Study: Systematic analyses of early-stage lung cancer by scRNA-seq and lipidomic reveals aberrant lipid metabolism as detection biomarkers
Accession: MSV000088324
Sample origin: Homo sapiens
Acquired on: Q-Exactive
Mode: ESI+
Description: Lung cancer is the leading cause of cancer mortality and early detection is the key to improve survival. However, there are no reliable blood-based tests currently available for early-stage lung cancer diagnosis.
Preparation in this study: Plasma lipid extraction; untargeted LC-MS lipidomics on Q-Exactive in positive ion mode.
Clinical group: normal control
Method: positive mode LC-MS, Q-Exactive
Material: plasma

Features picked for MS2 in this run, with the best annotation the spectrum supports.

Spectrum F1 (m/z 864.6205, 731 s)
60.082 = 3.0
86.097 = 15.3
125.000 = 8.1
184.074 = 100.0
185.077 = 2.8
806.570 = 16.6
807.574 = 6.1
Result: Not annotated.

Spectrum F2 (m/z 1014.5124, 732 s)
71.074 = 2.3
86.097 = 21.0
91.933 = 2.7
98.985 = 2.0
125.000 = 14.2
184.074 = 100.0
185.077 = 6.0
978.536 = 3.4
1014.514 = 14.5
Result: No annotation.

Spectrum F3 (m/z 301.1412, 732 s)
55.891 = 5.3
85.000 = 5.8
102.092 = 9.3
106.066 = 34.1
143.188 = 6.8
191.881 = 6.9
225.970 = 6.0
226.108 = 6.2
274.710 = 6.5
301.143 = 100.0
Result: Not annotated.

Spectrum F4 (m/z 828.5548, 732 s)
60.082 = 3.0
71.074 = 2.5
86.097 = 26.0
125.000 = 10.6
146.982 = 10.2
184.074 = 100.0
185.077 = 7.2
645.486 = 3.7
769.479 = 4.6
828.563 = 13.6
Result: Ion formula C46H80NNaO8P+; adduct and structure open. Likely class: Glycerophospholipids. This ion alone may not settle the call.

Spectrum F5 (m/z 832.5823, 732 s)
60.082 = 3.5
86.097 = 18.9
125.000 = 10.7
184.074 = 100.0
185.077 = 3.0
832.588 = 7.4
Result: Lipid: PC 40:7 (C48H82NO8P, [M+H]+).

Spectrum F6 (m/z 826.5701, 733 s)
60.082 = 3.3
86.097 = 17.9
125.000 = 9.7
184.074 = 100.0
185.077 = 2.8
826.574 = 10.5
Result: No annotation.

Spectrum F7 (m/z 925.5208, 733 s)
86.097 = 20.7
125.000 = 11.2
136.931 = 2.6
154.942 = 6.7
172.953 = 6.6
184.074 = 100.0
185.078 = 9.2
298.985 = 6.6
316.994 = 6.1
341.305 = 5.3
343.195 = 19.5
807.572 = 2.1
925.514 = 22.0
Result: Not annotated.

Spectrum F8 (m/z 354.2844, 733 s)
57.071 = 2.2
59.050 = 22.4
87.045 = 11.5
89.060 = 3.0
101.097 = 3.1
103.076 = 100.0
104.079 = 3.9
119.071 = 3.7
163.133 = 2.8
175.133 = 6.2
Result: Main product ions: 103.076 C5H11O2+, 87.045 C4H7O2+, 59.050 C3H7O+. Likely formula C17H36O6 ([M+NH4]+, ion C17H40NO6+). Likely class: Organooxygen compounds.
Chance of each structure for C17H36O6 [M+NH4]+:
  CCCCOCCOCCOCOCCOCCOCCCC (0.42)
  none of these (0.58)

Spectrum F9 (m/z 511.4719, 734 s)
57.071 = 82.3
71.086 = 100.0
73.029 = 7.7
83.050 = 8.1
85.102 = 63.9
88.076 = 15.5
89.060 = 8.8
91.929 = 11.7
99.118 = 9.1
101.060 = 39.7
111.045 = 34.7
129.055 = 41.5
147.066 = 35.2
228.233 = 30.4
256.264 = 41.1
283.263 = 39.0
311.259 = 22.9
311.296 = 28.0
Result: Fragments: 85.102 C6H13+, 71.086 C5H11+, 57.071 C4H9+. Ion formula C32H63O4+; adduct and structure open. Likely class: Fatty Acyls.

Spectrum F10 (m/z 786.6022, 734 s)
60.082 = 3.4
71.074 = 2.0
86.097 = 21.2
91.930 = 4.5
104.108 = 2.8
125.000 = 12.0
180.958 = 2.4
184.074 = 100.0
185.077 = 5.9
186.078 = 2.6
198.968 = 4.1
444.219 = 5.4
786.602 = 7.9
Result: Fragment formulas: 184.074 C5H15NO4P+, 125.000 C2H6O4P+, 86.097 C5H12N+. Fragments are those of a phosphatidylcholine. Mass fits PC 36:2, C44H84NO8P, as [M+H]+. Sum composition; the individual chains are not resolved.

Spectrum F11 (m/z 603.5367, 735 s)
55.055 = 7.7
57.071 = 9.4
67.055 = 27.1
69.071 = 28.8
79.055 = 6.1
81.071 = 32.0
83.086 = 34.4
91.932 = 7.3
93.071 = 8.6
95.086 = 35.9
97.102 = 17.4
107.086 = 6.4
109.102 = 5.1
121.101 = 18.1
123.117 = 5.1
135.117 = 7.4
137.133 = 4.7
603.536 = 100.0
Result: Fragments: 95.086 C7H11+, 83.086 C6H11+, 81.071 C6H9+. Likely formula C39H72O5 ([M+H-H2O]+, ion C39H71O4+). Likely class: Glycerolipids.

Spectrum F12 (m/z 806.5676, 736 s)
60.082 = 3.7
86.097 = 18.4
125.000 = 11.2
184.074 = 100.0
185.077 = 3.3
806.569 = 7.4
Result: Fragment formulas: 184.074 C5H15NO4P+, 86.097 C5H12N+. Lipid: PC 38:6 (C46H80NO8P, [M+H]+).

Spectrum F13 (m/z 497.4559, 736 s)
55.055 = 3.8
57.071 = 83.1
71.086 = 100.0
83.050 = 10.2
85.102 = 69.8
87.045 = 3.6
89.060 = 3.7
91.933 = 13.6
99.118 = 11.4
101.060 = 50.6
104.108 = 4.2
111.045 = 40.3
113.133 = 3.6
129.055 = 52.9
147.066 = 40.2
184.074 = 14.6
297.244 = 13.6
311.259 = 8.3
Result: Fragment formulas: 129.055 C6H9O3+, 85.102 C6H13+, 71.086 C5H11+, 57.071 C4H9+. Ion formula C31H61O4+; adduct and structure open. Likely class: Fatty Acyls.

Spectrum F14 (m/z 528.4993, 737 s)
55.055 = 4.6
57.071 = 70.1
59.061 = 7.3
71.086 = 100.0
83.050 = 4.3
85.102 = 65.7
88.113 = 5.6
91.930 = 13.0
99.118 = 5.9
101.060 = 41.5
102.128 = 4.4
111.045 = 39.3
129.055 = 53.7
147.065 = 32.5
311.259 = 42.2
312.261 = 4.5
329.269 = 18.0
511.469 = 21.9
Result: Fragments: 129.055 C6H9O3+, 85.102 C6H13+, 71.086 C5H11+, 57.071 C4H9+. Likely formula C32H62O4 ([M+NH4]+, ion C32H66NO4+). Likely class: Fatty Acyls.
Chance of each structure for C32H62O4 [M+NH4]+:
  bis(11-methyldodecyl) hexanedioate, CC(C)CCCCCCCCCCOC(=O)CCCCC(=O)OCCCCCCCCCCC(C)C (0.23)
  ditridecyl hexanedioate, CCCCCCCCCCCCCOC(=O)CCCCC(=O)OCCCCCCCCCCCCC (0.06)
  bis(3-butylnonyl) hexanedioate, CCCCCCC(CCCC)CCOC(=O)CCCCC(=O)OCCC(CCCC)CCCCCC (0.05)
  none of these (0.66)

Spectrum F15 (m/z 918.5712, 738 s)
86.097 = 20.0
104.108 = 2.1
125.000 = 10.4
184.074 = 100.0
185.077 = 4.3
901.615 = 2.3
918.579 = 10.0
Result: No annotation.

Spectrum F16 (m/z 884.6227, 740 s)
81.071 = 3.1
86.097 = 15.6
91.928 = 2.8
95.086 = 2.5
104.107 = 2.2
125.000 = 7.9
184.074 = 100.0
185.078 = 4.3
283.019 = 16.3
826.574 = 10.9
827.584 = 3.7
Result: No annotation.

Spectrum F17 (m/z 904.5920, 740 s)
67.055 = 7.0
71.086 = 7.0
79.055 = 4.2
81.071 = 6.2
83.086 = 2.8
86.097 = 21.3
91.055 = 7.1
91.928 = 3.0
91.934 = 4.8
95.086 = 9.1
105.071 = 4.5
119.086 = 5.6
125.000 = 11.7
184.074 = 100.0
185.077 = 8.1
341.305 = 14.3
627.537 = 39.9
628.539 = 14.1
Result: Ion formula probably C47H87NO13P+.

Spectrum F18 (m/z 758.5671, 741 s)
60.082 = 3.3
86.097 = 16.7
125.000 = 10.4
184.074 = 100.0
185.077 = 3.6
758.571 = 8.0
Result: Peaks explained: 184.074 C5H15NO4P+, 125.000 C2H6O4P+, 86.097 C5H12N+. [M+H]+ of PC 34:2, C42H80NO8P (rule-based lipid annotation).

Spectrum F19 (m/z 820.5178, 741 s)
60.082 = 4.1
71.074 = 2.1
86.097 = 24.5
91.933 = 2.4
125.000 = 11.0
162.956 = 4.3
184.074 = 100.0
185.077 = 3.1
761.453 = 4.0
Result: Unknown.

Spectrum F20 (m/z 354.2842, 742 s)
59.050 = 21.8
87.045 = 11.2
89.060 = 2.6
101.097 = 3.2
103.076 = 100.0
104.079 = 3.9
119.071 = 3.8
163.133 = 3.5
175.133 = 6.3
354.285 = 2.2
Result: Likely formula C17H36O6 ([M+NH4]+, ion C17H40NO6+). Likely class: Organooxygen compounds.
Chance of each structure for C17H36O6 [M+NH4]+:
  CCCCOCCOCCOCOCCOCCOCCCC (0.42)
  none of these (0.58)

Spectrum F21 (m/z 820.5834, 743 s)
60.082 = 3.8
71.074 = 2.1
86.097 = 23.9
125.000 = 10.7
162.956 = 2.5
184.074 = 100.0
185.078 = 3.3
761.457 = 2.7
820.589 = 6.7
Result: Fragments: 184.074 C5H15NO4P+, 125.000 C2H6O4P+, 86.097 C5H12N+. Ion formula C47H83NO8P+; adduct and structure open. Likely class: Glycerophospholipids.

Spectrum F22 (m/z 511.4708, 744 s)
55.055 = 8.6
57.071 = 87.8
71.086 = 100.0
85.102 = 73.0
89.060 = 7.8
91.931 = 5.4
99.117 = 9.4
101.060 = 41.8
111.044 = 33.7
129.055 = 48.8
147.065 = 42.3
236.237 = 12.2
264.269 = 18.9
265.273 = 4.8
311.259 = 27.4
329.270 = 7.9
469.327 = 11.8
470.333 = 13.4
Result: Fragment formulas: 85.102 C6H13+, 71.086 C5H11+, 57.071 C4H9+. Ion formula C32H63O4+; adduct and structure open. Likely class: Fatty Acyls.

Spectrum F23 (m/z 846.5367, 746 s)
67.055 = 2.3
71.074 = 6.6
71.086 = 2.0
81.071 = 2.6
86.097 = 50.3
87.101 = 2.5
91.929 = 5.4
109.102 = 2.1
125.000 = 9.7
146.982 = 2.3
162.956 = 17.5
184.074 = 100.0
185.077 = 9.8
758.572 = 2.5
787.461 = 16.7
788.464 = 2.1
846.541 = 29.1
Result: Not annotated.

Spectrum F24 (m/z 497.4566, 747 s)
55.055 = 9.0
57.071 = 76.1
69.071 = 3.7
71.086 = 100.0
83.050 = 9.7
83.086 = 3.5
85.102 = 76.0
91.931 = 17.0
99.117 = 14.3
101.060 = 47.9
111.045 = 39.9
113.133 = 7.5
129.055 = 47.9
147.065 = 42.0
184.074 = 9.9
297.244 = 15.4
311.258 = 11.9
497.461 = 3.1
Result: Main product ions: 85.102 C6H13+, 71.086 C5H11+, 57.071 C4H9+. Ion formula C31H61O4+; adduct and structure open. Likely class: Fatty Acyls.

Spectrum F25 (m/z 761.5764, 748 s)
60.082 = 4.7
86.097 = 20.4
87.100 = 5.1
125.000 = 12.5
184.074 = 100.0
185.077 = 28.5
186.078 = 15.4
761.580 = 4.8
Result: Not annotated.

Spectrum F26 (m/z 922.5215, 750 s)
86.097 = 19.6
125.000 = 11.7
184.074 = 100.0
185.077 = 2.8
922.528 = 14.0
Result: Unassigned.

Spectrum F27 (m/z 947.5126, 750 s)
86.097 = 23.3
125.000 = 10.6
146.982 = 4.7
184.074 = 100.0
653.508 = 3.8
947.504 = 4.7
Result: No annotation.

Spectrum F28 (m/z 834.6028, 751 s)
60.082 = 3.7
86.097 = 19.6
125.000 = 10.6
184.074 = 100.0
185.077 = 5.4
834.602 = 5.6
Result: Assigned ions: 184.074 C5H15NO4P+, 125.000 C2H6O4P+, 86.097 C5H12N+. [M+H]+ of PC 40:6, C48H84NO8P (rule-based lipid annotation).

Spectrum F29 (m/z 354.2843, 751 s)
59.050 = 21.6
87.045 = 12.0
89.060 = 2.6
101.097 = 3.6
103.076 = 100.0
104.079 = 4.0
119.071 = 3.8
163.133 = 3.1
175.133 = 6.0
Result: Assigned ions: 175.133 C9H19O3+, 103.076 C5H11O2+, 87.045 C4H7O2+, 59.050 C3H7O+. Likely formula C17H36O6 ([M+NH4]+, ion C17H40NO6+). Likely class: Organooxygen compounds.
Chance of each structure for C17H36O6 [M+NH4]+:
  CCCCOCCOCCOCOCCOCCOCCCC (0.42)
  none of these (0.58)
